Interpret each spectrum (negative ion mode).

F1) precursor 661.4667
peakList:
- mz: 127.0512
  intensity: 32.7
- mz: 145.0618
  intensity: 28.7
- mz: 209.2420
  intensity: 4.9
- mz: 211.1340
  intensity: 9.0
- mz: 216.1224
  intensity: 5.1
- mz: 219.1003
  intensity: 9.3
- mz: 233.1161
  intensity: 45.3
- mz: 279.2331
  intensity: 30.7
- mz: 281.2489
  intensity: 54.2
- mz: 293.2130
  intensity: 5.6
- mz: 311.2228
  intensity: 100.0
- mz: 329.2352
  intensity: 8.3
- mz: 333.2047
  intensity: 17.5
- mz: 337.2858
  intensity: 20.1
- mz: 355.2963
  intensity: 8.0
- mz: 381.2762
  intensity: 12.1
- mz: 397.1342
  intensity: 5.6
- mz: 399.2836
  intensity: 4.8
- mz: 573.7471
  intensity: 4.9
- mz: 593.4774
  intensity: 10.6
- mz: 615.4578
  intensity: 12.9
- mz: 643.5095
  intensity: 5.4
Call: Ion formula C37H66NaO8-; adduct and structure open. Likely class: Fatty Acyls. Another ion of the same compound would help confirm this. (p = 0.95). RT 9.2 min. Collision energy 30.

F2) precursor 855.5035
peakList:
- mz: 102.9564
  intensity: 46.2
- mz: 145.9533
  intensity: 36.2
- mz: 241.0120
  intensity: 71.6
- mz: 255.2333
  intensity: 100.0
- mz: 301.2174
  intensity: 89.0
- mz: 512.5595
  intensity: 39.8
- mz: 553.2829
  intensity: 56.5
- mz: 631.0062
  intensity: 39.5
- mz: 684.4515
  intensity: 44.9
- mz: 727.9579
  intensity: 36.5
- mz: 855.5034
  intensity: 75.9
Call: Fragments: 301.2174 C20H29O2-, 255.2333 C16H31O2-, 241.0120 C6H10O8P-. Fragments are those of a phosphatidylinositol. Mass fits PI 16:0_20:5, C45H77O13P, as [M-H]-. RT 9.3 min. Collision energy 30.

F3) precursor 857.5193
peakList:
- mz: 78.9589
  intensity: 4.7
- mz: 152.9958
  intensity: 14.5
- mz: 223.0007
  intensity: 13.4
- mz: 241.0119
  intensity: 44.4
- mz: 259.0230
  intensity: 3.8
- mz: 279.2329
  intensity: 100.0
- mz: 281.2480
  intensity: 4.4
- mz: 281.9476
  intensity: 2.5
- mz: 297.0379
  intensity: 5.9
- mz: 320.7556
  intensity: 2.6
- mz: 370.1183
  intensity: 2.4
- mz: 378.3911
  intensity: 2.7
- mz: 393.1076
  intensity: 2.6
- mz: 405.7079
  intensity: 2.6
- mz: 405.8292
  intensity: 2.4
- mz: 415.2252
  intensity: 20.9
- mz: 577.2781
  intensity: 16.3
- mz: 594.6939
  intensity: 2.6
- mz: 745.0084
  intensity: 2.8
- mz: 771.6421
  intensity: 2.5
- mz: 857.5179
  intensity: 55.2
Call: Fragments: 577.2781 C27H46O11P-, 279.2329 C18H31O2-, 241.0119 C6H10O8P-. Level 3: PI 18:2_18:2 | C45H79O13P | [M-H]-. RT 9.3 min. Collision energy 30.

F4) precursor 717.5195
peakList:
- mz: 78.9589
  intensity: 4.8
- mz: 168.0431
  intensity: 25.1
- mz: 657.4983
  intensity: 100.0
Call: Ion formula C38H74N2O8P-; adduct and structure open. Likely class: Sphingolipids. (p = 0.97). RT 9.5 min. Collision energy 30.

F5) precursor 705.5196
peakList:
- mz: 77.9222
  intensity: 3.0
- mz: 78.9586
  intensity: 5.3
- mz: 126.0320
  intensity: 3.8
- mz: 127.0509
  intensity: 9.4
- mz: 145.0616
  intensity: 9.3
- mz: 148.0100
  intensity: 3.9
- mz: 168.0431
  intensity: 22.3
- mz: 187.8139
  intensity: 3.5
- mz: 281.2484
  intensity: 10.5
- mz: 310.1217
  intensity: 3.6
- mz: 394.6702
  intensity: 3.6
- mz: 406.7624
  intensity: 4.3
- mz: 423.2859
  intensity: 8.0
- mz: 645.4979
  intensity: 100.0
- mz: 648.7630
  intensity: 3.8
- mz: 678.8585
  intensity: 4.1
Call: Fragments: 645.4979 C35H70N2O6P-, 281.2484 C18H33O2-, 168.0431 C4H11NO4P-, 127.0509 C5H7N2O2-. [M+HCOO]- of SM 31:1;O2, C36H73N2O6P (rule-based lipid annotation). RT 9.5 min. Collision energy 30.

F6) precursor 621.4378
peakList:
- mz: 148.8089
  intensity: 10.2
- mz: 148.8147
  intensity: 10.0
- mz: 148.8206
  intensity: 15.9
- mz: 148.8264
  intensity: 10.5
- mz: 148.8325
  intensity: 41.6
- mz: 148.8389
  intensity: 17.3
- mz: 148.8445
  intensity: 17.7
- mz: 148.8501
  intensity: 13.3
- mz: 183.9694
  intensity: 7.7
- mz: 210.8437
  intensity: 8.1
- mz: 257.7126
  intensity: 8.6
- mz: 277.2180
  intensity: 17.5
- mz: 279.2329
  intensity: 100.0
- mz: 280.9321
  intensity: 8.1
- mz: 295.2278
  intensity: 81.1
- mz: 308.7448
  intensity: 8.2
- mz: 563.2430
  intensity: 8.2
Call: Assigned ions: 295.2278 C18H31O3-, 279.2329 C18H31O2-, 277.2180 C18H29O2-. Ion formula C36H61O8-; adduct and structure open. (p = 0.92). RT 9.5 min. Collision energy 30.
Candidates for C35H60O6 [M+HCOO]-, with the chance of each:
  Daucosterol, CCC(CCC(C)C1CCC2C3CC=C4CC(OC5OC(CO)C(O)C(O)C5O)CCC4(C)C3CCC12C)C(C)C (39%)
  none of these (61%)

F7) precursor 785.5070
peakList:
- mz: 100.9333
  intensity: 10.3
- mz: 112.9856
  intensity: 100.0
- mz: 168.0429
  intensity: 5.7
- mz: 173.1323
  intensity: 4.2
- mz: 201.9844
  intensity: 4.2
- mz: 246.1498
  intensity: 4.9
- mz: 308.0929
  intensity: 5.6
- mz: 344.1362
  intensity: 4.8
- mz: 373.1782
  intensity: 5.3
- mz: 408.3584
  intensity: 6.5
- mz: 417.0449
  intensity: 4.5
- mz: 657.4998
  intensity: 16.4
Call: Ion formula C39H75N2NaO10P-; adduct and structure open. Another ion of the same compound would help confirm this. (p = 0.90). RT 9.5 min. Collision energy 30.

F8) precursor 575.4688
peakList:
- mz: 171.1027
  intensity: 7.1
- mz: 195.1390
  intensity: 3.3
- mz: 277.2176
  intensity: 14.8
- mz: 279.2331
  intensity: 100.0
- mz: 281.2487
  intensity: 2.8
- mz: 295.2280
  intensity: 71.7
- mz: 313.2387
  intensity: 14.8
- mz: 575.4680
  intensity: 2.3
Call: Peaks explained: 313.2387 C18H33O4-, 295.2280 C18H31O3-, 279.2331 C18H31O2-, 277.2176 C18H29O2-, 171.1027 C9H15O3-. Ion formula C36H63O5-; adduct and structure open. Likely class: Fatty Acyls. (p = 1.00). RT 9.5 min. Collision energy 30.

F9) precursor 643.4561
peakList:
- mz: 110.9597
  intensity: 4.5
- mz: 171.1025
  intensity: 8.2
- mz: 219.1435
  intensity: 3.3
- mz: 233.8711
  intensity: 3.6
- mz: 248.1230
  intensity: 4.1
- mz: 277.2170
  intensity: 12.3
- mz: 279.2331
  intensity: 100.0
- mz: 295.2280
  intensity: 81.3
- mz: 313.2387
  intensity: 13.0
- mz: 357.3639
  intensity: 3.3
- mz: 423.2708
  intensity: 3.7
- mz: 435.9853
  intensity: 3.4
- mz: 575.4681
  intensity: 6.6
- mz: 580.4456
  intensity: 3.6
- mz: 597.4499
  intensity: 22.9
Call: Ion formula C37H64NaO7-; adduct and structure open. Likely class: Fatty Acyls. Another ion of the same compound would help confirm this. (p = 0.98). RT 9.6 min. Collision energy 30.

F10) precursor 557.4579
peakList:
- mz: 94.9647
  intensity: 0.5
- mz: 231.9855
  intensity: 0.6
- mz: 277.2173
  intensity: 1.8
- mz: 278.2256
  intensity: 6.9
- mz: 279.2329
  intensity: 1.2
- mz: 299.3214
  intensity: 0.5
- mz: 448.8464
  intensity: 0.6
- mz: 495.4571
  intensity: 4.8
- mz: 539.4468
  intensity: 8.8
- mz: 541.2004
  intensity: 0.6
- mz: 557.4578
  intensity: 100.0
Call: Main product ions: 539.4468 C36H59O3-, 495.4571 C35H59O-, 277.2173 C18H29O2-. Ion formula C36H61O4-; adduct and structure open. Likely class: Fatty Acyls. (p = 1.00). RT 9.7 min. Collision energy 30.

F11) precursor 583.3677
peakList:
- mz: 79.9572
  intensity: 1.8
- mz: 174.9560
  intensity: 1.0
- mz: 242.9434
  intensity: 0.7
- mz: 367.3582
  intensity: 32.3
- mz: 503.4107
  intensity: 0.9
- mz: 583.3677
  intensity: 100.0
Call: Likely formula C32H56O7S ([M-H]-, ion C32H55O7S-). (p = 0.92). RT 9.7 min. Collision energy 30.
Candidates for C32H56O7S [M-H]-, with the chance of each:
  CCCCCCCCCCCCCCCCCCCCCCCC(=O)OCCc1ccc(O)c(OS(=O)(=O)O)c1 (in silico) (11%)
  CCCCCCCCCCCCCCCCCCCCCCCC(=O)OCCc1ccc(OS(=O)(=O)O)c(O)c1 (in silico) (3%)
  none of these (86%)

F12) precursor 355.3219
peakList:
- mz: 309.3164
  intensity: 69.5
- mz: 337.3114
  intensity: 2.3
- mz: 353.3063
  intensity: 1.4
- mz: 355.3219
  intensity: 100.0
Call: Ion formula C22H43O3-; adduct and structure open. (p = 1.00). RT 9.7 min. Collision energy 30.

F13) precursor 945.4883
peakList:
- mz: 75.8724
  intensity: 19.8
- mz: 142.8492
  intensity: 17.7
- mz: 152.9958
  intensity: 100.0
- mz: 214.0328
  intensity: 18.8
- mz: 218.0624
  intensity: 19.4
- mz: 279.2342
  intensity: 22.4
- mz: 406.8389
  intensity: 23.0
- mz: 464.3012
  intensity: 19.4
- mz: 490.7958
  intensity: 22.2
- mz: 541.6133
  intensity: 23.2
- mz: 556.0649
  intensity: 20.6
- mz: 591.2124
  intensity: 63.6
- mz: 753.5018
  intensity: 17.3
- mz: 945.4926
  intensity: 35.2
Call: Ion formula C45H80NaO15P2-; adduct and structure open. Another ion of the same compound would help confirm this. (p = 0.96). RT 9.7 min. Collision energy 30.

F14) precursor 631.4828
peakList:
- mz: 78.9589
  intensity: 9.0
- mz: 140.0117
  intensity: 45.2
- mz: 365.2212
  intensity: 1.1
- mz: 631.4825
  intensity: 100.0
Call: [M-H]- of PE-Cer 32:1;O2, C34H69N2O6P. (p = 0.93). RT 9.8 min. Collision energy 30.

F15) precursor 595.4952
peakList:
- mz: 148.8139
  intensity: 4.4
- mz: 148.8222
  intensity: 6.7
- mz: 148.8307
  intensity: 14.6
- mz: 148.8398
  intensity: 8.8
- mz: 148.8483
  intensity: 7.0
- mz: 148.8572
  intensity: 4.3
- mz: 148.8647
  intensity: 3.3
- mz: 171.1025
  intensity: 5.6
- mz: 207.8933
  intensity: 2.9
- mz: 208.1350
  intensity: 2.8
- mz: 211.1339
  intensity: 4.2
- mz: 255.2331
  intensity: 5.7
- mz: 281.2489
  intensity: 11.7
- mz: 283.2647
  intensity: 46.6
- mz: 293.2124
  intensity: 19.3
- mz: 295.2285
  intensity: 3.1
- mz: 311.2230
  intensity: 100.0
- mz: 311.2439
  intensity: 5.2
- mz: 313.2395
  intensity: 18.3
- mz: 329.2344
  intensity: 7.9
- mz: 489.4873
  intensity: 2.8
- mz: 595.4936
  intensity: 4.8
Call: Ion formula C36H67O6-; adduct and structure open. Likely class: Fatty Acyls. (p = 0.99). RT 9.8 min. Collision energy 30.

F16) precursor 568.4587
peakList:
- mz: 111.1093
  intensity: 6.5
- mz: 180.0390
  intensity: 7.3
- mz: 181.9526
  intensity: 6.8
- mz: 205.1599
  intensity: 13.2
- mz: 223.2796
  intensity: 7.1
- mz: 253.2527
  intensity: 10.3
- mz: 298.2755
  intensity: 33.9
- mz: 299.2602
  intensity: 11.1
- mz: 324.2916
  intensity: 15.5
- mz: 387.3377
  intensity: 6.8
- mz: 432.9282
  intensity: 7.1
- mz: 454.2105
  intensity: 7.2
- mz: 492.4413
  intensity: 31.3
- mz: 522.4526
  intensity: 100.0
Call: Main product ions: 522.4526 C32H60NO4-, 492.4413 C31H58NO3-, 298.2755 C18H36NO2-. Ion formula C33H62NO6-; adduct and structure open. Likely class: Fatty Acyls. (p = 0.99). RT 10.0 min. Collision energy 30.

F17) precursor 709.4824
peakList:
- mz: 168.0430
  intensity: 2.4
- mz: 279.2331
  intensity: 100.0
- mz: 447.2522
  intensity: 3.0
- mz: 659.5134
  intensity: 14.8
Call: CCCCCC=CCC=CCCCCCCCC(=O)OCC(COP(=O)(O)OC)OC(=O)CCCCCCCC=CCC=CCCCCC or a close isomer (C40H71O8P, [M-H]-). (p = 0.99). RT 10.0 min. Collision energy 30.
Candidates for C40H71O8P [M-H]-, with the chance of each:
  CCCCCC=CCC=CCCCCCCCC(=O)OCC(COP(=O)(O)OC)OC(=O)CCCCCCCC=CCC=CCCCCC (41%)
  CCCCC=CCC=CCCCCCCCC(=O)OCC(COP(=O)(O)OCC)OC(=O)CCCCCCCC=CCC=CCCCCC (11%)
  CCC=CCC=CCC=CCCCCCCCCCC(=O)OC(COC(=O)CCCCCCCC=CCCCCCC)COP(=O)(O)OC (9%)
  CCCCC=CCC=CCCCCCCCC(=O)OCC(COP(=O)(O)OC)OC(=O)CCCCCCCC=CCC=CCCCCCC (5%)
  none of these (34%)

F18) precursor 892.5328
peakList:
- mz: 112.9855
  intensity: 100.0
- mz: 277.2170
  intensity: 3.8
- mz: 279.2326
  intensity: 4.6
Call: Ion formula C46H80NNaO12P-; adduct and structure open. Another ion of the same compound would help confirm this. (p = 0.94). RT 10.0 min. Collision energy 30.

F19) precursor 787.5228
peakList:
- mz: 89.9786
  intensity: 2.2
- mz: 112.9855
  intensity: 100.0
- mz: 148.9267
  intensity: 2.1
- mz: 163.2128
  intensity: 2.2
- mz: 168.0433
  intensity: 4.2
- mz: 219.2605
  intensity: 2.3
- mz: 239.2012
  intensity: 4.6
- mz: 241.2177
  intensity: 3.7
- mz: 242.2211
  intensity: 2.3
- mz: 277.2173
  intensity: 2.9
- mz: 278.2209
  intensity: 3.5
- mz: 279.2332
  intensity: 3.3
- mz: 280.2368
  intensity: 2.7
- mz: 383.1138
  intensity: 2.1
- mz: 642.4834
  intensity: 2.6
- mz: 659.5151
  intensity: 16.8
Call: Ion formula C39H77N2NaO10P-; adduct and structure open. Another ion of the same compound would help confirm this. (p = 0.95). RT 10.0 min. Collision energy 30.

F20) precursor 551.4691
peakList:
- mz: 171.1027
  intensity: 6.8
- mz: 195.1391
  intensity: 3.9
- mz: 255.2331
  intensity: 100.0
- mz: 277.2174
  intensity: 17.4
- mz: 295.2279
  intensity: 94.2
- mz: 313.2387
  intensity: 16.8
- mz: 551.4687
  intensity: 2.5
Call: Assigned ions: 295.2279 C18H31O3-, 255.2331 C16H31O2-. Ion formula C34H63O5-; adduct and structure open. Likely class: Fatty Acyls. (p = 1.00). RT 10.1 min. Collision energy 30.

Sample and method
Sample origin: Helicoverpa armigera
MS platform: Thermo Fusion Tribrid Orbitrap
Preparation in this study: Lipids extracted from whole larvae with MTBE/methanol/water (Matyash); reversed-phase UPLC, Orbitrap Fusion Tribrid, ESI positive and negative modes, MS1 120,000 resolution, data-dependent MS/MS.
Medium: artificial diet
Method: negative mode
Material: whole larvae
Time: late response (48 h)
Treatment: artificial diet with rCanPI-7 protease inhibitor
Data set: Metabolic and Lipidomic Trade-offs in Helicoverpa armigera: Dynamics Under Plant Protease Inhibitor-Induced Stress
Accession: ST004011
